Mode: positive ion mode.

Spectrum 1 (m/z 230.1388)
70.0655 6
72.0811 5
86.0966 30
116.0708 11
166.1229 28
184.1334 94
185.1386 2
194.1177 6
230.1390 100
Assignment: Likely formula C11H19NO4 ([M+H]+, ion C11H20NO4+). Estimated probability 0.97. RT = 0.7 min.
Fragment ions: m/z 230.1390 C11H20NO4+ precursor; m/z 194.1177 C11H16NO2+ (loss of 2 H2O); m/z 184.1334 C10H18NO2+ (loss of CH2O2); m/z 166.1229 C10H16NO+ (loss of CH2O2 + H2O); m/z 116.0708 C5H10NO2+; m/z 86.0966 C5H12N+; m/z 72.0811 C4H10N+; m/z 70.0655 C4H8N+

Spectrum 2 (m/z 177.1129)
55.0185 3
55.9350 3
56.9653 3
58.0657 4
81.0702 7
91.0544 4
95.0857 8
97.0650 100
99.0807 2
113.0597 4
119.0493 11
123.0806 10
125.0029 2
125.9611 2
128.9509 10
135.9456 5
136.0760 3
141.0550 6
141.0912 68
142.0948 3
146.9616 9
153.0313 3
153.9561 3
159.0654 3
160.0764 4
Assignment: Likely formula C8H16O4 ([M+H]+, ion C8H17O4+). Estimated probability 0.95. RT = 0.8 min.
Fragment ions: m/z 141.0912 C8H13O2+ (loss of 2 H2O); m/z 123.0806 C8H11O+ (loss of 3 H2O); m/z 113.0597 C6H9O2+ (loss of C2H8O2); m/z 97.0650 C6H9O+ (loss of C2H8O3); m/z 95.0857 C7H11+ (loss of CH6O4); m/z 81.0702 C6H9+ (loss of C2H8O4)
Chance of each structure for C8H16O4 [M+H]+: 0.18 CC(O)C1(O)CCC(O)OC1C (in silico); 0.04 2,3-Dihydropyrenophorolic acid, CC(O)CCC(O)CCC(=O)O; 0.78 other

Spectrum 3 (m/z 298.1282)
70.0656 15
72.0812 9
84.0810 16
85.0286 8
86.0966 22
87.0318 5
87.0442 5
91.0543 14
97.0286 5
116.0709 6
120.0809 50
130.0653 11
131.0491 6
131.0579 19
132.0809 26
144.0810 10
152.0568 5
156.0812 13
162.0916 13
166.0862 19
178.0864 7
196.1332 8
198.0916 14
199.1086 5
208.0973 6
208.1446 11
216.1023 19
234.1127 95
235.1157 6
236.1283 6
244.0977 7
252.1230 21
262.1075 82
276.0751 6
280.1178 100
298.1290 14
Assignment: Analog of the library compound (O=CC(NC(Cc1ccccc1)C(=O)O)C(O)C(O)C(O)CO); mass difference -30.0106, -CH2O. Ion C14H20NO6+, neutral C14H19NO6. The link is tentative. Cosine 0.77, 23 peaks. RT = 0.6 min.
Fragment ions: m/z 298.1290 C14H20NO6+ precursor; m/z 280.1178 C14H18NO5+ (loss of H2O); m/z 262.1075 C14H16NO4+ (loss of 2 H2O); m/z 252.1230 C13H18NO4+ (loss of CH2O2); m/z 244.0977 C14H14NO3+ (loss of 3 H2O); m/z 236.1283 C13H18NO3+ (loss of CH2O3); m/z 234.1127 C13H16NO3+ (loss of CH2O2 + H2O); m/z 216.1023 C13H14NO2+ (loss of CH6O4); m/z 208.0973 C11H14NO3+ (loss of C3H6O3); m/z 198.0916 C13H12NO+; m/z 178.0864 C10H12NO2+; m/z 166.0862 C9H12NO2+; m/z 162.0916 C10H12NO+; m/z 156.0812 C11H10N+; m/z 144.0810 C10H10N+; m/z 132.0809 C9H10N+; m/z 131.0491 C9H7O+; m/z 130.0653 C9H8N+; m/z 120.0809 C8H10N+; m/z 97.0286 C5H5O2+; m/z 91.0543 C7H7+; m/z 87.0442 C4H7O2+; m/z 85.0286 C4H5O2+

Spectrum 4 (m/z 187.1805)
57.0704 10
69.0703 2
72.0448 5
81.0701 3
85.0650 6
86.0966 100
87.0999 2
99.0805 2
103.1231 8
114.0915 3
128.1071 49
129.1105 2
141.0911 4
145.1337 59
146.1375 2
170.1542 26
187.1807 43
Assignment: The ion is C10H23N2O+. Estimated probability 1.00. RT = 0.7 min.
Fragment ions: m/z 187.1807 C10H23N2O+ precursor; m/z 170.1542 C10H20NO+ (loss of NH3); m/z 145.1337 C7H17N2O+ (loss of C3H6); m/z 128.1071 C7H14NO+ (loss of C3H9N); m/z 103.1231 C5H15N2+ (loss of C5H8O); m/z 86.0966 C5H12N+; m/z 85.0650 C5H9O+; m/z 72.0448 C3H6NO+; m/z 57.0704 C4H9+

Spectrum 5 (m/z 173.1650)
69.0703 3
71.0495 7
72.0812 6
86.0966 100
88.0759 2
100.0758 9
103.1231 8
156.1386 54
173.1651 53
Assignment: Likely formula C9H20N2O ([M+H]+, ion C9H21N2O+). Estimated probability 0.99. RT = 0.6 min.
Fragment ions: m/z 173.1651 C9H21N2O+ precursor; m/z 156.1386 C9H18NO+ (loss of NH3); m/z 103.1231 C5H15N2+ (loss of C4H6O); m/z 100.0758 C5H10NO+ (loss of C4H11N); m/z 86.0966 C5H12N+ (loss of C4H9NO); m/z 72.0812 C4H10N+; m/z 71.0495 C4H7O+
Chance of each structure for C9H20N2O [M+H]+: 0.11 N-(5-aminopentyl)butanamide, CCCC(=O)NCCCCCN (in silico); 0.05 N-(5-aminopentyl)-2-methylpropanamide, CC(C)C(=O)NCCCCCN; 0.84 other

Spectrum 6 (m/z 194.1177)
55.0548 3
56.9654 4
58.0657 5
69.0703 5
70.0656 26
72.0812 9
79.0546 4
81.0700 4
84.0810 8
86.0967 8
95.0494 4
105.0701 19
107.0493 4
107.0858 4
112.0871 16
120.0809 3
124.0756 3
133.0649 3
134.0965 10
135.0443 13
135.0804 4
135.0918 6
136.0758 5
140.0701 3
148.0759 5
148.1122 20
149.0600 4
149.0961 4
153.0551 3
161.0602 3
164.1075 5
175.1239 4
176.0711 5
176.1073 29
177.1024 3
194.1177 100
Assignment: The ion is C11H16NO2+. Estimated probability 0.98. RT = 0.7 min.
Fragment ions: m/z 194.1177 C11H16NO2+ precursor; m/z 176.1073 C11H14NO+ (loss of H2O); m/z 164.1075 C10H14NO+ (loss of CH2O); m/z 149.0961 C10H13O+ (loss of CH3NO); m/z 149.0600 C9H9O2+ (loss of C2H7N); m/z 148.1122 C10H14N+ (loss of CH2O2); m/z 148.0759 C9H10NO+ (loss of C2H6O); m/z 140.0701 C7H10NO2+ (loss of C4H6); m/z 136.0758 C8H10NO+ (loss of C3H6O); m/z 135.0804 C9H11O+ (loss of C2H5NO); m/z 135.0443 C8H7O2+ (loss of C3H9N); m/z 134.0965 C9H12N+ (loss of C2H4O2); m/z 133.0649 C9H9O+ (loss of C2H7NO); m/z 124.0756 C7H10NO+ (loss of C4H6O); m/z 120.0809 C8H10N+ (loss of C3H6O2); m/z 107.0858 C8H11+ (loss of C3H5NO2); m/z 107.0493 C7H7O+ (loss of C4H9NO); m/z 105.0701 C8H9+ (loss of C3H7NO2); m/z 95.0494 C6H7O+ (loss of C5H9NO); m/z 86.0967 C5H12N+; m/z 84.0810 C5H10N+; m/z 81.0700 C6H9+; m/z 79.0546 C6H7+; m/z 72.0812 C4H10N+; m/z 70.0656 C4H8N+; m/z 69.0703 C5H9+; m/z 58.0657 C3H8N+; m/z 55.0548 C4H7+

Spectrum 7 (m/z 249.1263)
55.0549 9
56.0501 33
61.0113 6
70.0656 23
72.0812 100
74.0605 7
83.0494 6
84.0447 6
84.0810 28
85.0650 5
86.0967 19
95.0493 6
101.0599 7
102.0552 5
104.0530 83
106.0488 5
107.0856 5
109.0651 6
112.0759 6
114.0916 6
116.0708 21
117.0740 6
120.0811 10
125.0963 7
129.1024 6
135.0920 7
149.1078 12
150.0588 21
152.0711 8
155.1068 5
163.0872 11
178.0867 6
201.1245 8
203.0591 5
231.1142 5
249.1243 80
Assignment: Unassigned. RT = 0.6 min

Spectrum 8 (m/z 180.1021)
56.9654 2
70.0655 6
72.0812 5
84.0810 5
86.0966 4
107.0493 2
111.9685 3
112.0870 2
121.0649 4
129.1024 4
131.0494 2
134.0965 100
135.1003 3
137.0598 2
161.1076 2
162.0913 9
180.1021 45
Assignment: The ion is C10H14NO2+. Estimated probability 1.00. RT = 0.6 min.
Fragment ions: m/z 180.1021 C10H14NO2+ precursor; m/z 162.0913 C10H12NO+ (loss of H2O); m/z 134.0965 C9H12N+ (loss of CH2O2); m/z 84.0810 C5H10N+ (loss of C5H4O2); m/z 72.0812 C4H10N+; m/z 70.0655 C4H8N+

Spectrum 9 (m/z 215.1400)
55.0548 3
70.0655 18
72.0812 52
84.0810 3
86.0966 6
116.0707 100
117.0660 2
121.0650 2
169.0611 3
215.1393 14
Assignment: Neutral formula C10H18N2O3 ([M+H]+); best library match Valylproline, SMILES CC(C)C(N)C(=O)N1CCCC1C(=O)O. Stereochemistry is not determined. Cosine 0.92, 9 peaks. RT = 0.6 min.
Fragment ions: m/z 215.1393 C10H19N2O3+ precursor; m/z 116.0707 C5H10NO2+ (loss of C5H9NO); m/z 86.0966 C5H12N+; m/z 84.0810 C5H10N+; m/z 72.0812 C4H10N+ valine immonium; m/z 70.0655 C4H8N+ pyrrolinium (proline/pyrrolidine immonium); m/z 55.0548 C4H7+

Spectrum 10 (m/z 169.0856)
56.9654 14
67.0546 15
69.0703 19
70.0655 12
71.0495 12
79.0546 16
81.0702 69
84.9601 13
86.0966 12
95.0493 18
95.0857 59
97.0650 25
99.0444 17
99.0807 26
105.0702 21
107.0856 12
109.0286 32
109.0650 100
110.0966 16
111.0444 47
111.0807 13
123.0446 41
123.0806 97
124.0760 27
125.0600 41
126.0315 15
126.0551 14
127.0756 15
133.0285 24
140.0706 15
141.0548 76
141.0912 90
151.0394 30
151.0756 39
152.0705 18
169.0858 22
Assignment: Best formula C9H12O3 as [M+H]+; not identified further. RT = 0.7 min.
Fragment ions: m/z 169.0858 C9H13O3+ precursor; m/z 151.0756 C9H11O2+ (loss of H2O); m/z 141.0912 C8H13O2+ (loss of CO); m/z 141.0548 C7H9O3+ (loss of C2H4); m/z 127.0756 C7H11O2+ (loss of C2H2O); m/z 126.0315 C6H6O3+•; m/z 125.0600 C7H9O2+ (loss of C2H4O); m/z 123.0806 C8H11O+ (loss of CH2O2); m/z 123.0446 C7H7O2+ (loss of C2H6O); m/z 111.0807 C7H11O+ (loss of C2H2O2); m/z 111.0444 C6H7O2+ (loss of C3H6O); m/z 109.0650 C7H9O+ (loss of C2H4O2); m/z 109.0286 C6H5O2+ (loss of C3H8O); m/z 107.0856 C8H11+ (loss of CH2O3); m/z 105.0702 C8H9+ (loss of CH2O2 + H2O); m/z 99.0807 C6H11O+ (loss of C3H2O2); m/z 99.0444 C5H7O2+ (loss of C4H6O); m/z 97.0650 C6H9O+ (loss of C3H4O2); m/z 95.0857 C7H11+ (loss of C2H2O3); m/z 95.0493 C6H7O+ (loss of C3H6O2); m/z 81.0702 C6H9+ (loss of C3H4O3); m/z 79.0546 C6H7+ (loss of C3H6O3); m/z 71.0495 C4H7O+ (loss of C5H6O2); m/z 69.0703 C5H9+; m/z 67.0546 C5H7+

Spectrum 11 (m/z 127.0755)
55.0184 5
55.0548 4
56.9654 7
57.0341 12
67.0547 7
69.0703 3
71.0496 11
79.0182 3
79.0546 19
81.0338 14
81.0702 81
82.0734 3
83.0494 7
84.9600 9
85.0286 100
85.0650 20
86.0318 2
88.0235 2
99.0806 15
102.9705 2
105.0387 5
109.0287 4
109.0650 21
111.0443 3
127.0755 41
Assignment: The ion is C7H11O2+. Estimated probability 1.00. RT = 0.7 min.
Fragment ions: m/z 127.0755 C7H11O2+ precursor; m/z 109.0650 C7H9O+ (loss of H2O); m/z 99.0806 C6H11O+ (loss of CO); m/z 85.0650 C5H9O+ (loss of C2H2O); m/z 85.0286 C4H5O2+ (loss of C3H6); m/z 83.0494 C5H7O+ (loss of C2H4O); m/z 81.0702 C6H9+ (loss of CH2O2); m/z 81.0338 C5H5O+ (loss of C2H6O); m/z 79.0546 C6H7+ (loss of CH4O2); m/z 71.0496 C4H7O+ (loss of C3H4O); m/z 67.0547 C5H7+ (loss of C2H4O2); m/z 57.0341 C3H5O+ (loss of C4H6O); m/z 55.0184 C3H3O+ (loss of C4H8O)

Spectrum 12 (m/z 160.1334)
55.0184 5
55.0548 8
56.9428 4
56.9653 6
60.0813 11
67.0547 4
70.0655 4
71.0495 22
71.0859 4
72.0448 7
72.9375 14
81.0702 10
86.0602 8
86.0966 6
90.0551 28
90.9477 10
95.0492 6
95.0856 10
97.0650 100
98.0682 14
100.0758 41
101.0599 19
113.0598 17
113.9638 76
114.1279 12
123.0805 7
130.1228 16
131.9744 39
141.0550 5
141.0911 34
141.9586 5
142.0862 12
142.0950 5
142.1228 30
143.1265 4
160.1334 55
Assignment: The ion is C8H18NO2+. Estimated probability 1.00. RT = 0.6 min.
Fragment ions: m/z 160.1334 C8H18NO2+ precursor; m/z 142.1228 C8H16NO+ (loss of H2O); m/z 130.1228 C7H16NO+ (loss of CH2O); m/z 114.1279 C7H16N+ (loss of CH2O2); m/z 101.0599 C5H9O2+ (loss of C3H9N); m/z 100.0758 C5H10NO+ (loss of C3H8O); m/z 97.0650 C6H9O+ (loss of C2H9NO); m/z 95.0856 C7H11+ (loss of CH7NO2); m/z 90.0551 C3H8NO2+ (loss of C5H10); m/z 86.0966 C5H12N+ (loss of C3H6O2); m/z 86.0602 C4H8NO+ (loss of C4H10O); m/z 81.0702 C6H9+ (loss of C2H9NO2); m/z 72.0448 C3H6NO+ (loss of C5H12O); m/z 71.0859 C5H11+ (loss of C3H7NO2); m/z 71.0495 C4H7O+ (loss of C4H11NO); m/z 67.0547 C5H7+ (loss of C3H11NO2); m/z 60.0813 C3H10N+; m/z 55.0548 C4H7+; m/z 55.0184 C3H3O+

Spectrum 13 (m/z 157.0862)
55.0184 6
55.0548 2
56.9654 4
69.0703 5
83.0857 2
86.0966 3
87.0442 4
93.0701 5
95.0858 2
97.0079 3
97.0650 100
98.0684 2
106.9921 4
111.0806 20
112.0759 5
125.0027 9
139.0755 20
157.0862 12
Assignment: The ion is C8H13O3+. Estimated probability 1.00. RT = 0.8 min.
Fragment ions: m/z 157.0862 C8H13O3+ precursor; m/z 139.0755 C8H11O2+ (loss of H2O); m/z 111.0806 C7H11O+ (loss of CH2O2); m/z 97.0650 C6H9O+ (loss of C2H4O2); m/z 93.0701 C7H9+ (loss of CH2O2 + H2O); m/z 87.0442 C4H7O2+ (loss of C4H6O); m/z 69.0703 C5H9+ (loss of C3H4O3); m/z 55.0184 C3H3O+

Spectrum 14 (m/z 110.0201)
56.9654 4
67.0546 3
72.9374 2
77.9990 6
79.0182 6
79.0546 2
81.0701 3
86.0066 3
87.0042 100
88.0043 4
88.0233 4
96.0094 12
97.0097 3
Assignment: No confident match or formula. RT = 0.6 min

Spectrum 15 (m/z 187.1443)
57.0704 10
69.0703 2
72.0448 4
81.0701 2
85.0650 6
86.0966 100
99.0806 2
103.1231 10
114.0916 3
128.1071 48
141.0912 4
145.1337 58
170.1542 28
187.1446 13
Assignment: C9H18N2O2, [M+H]+: N-(5-acetamidopentyl)acetamide or an isomer (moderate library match). CC(=O)NCCCCCNC(C)=O. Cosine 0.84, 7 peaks. RT = 0.8 min.
Fragment ions: m/z 187.1446 C9H19N2O2+ precursor; m/z 145.1337 C7H17N2O+ (loss of C2H2O); m/z 128.1071 C7H14NO+ (loss of C2H5NO); m/z 103.1231 C5H15N2+ (loss of C4H4O2); m/z 86.0966 C5H12N+; m/z 72.0448 C3H6NO+; m/z 69.0703 C5H9+

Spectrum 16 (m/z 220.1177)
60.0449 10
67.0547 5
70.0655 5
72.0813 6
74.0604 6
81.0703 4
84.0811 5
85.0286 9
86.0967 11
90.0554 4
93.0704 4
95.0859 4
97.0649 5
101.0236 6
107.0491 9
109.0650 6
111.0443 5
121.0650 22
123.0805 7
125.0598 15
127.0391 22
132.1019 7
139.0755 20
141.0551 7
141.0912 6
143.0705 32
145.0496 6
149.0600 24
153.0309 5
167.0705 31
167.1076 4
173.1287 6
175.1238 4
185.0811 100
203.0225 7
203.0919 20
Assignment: The ion is C9H18NO5+. Estimated probability 0.99. RT = 0.8 min.
Fragment ions: m/z 203.0919 C9H15O5+ (loss of NH3); m/z 185.0811 C9H13O4+ (loss of H2O + NH3); m/z 167.0705 C9H11O3+ (loss of 2 H2O + NH3); m/z 149.0600 C9H9O2+ (loss of H9NO3); m/z 145.0496 C6H9O4+ (loss of C3H9NO); m/z 143.0705 C7H11O3+ (loss of C2H7NO2); m/z 141.0912 C8H13O2+ (loss of CH5NO3); m/z 141.0551 C7H9O3+ (loss of C2H9NO2); m/z 139.0755 C8H11O2+ (loss of CH7NO3); m/z 127.0391 C6H7O3+ (loss of C3H11NO2); m/z 125.0598 C7H9O2+ (loss of C2H9NO3); m/z 123.0805 C8H11O+ (loss of CH7NO4); m/z 121.0650 C8H9O+ (loss of CH9NO4); m/z 111.0443 C6H7O2+; m/z 109.0650 C7H9O+; m/z 107.0491 C7H7O+; m/z 101.0236 C4H5O3+; m/z 97.0649 C6H9O+; m/z 85.0286 C4H5O2+; m/z 67.0547 C5H7+

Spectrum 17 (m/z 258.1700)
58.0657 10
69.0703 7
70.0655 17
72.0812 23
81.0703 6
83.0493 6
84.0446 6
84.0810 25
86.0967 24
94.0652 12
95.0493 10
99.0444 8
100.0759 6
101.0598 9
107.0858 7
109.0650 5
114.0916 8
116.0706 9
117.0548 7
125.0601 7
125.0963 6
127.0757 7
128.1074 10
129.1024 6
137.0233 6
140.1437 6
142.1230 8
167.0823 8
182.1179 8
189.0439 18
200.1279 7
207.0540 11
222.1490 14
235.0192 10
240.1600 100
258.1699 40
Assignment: Likely formula C13H23NO4 ([M+H]+, ion C13H24NO4+). Estimated probability 0.82. RT = 0.9 min.
Fragment ions: m/z 258.1699 C13H24NO4+ precursor; m/z 240.1600 C13H22NO3+ (loss of H2O); m/z 222.1490 C13H20NO2+ (loss of 2 H2O); m/z 200.1279 C10H18NO3+ (loss of C3H6O); m/z 182.1179 C10H16NO2+ (loss of C3H8O2); m/z 142.1230 C8H16NO+; m/z 140.1437 C9H18N+; m/z 137.0233 C7H5O3+; m/z 128.1074 C7H14NO+; m/z 127.0757 C7H11O2+; m/z 125.0963 C8H13O+; m/z 125.0601 C7H9O2+; m/z 117.0548 C5H9O3+; m/z 116.0706 C5H10NO2+; m/z 114.0916 C6H12NO+; m/z 109.0650 C7H9O+; m/z 107.0858 C8H11+; m/z 101.0598 C5H9O2+; m/z 100.0759 C5H10NO+; m/z 99.0444 C5H7O2+; m/z 95.0493 C6H7O+; m/z 94.0652 C6H8N+; m/z 86.0967 C5H12N+; m/z 84.0810 C5H10N+; m/z 84.0446 C4H6NO+; m/z 83.0493 C5H7O+; m/z 81.0703 C6H9+; m/z 72.0812 C4H10N+; m/z 70.0655 C4H8N+; m/z 69.0703 C5H9+; m/z 58.0657 C3H8N+

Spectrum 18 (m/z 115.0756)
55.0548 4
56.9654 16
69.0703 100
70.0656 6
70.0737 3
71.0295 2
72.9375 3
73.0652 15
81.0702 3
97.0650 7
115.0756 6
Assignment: Likely formula C6H10O2 ([M+H]+, ion C6H11O2+). Estimated probability 0.97. RT = 0.8 min.
Fragment ions: m/z 115.0756 C6H11O2+ precursor; m/z 97.0650 C6H9O+ (loss of H2O); m/z 73.0652 C4H9O+ (loss of C2H2O); m/z 69.0703 C5H9+ (loss of CH2O2)
Chance of each structure for C6H10O2 [M+H]+: 0.27 Caprolactone, O=C1CCCCCO1; 0.05 5-Hexanolide, CC1CCCC(=O)O1; 0.04 Gamma-Caprolactone, CCC1CCC(=O)O1; 0.64 other

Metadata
Organism: Homo sapiens
MS platform: Q Exactive
Preparation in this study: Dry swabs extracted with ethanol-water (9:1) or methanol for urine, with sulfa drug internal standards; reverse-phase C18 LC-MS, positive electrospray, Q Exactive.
Method: C18 positive ESI, Q Exactive
Extract: ethanol-water (9:1)
Material: feces
Clinical group: healthy
Project: Amerindians UrbanizationGradient
